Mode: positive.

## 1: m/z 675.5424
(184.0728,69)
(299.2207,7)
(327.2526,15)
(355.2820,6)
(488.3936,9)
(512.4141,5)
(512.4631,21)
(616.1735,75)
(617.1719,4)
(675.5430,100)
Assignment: Lipid: SM 32:1;O2 (C37H75N2O6P, [M+H]+). Sum composition; the individual chains are not resolved. Retention time: 318 s.
Fragment ions: 675.5430 C37H76N2O6P+ precursor | 184.0728 C5H15NO4P+

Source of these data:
Sample origin: Mus musculus
Material: plasma
Time: 10 months
Treatment: maternal Western diet plus BPA
Data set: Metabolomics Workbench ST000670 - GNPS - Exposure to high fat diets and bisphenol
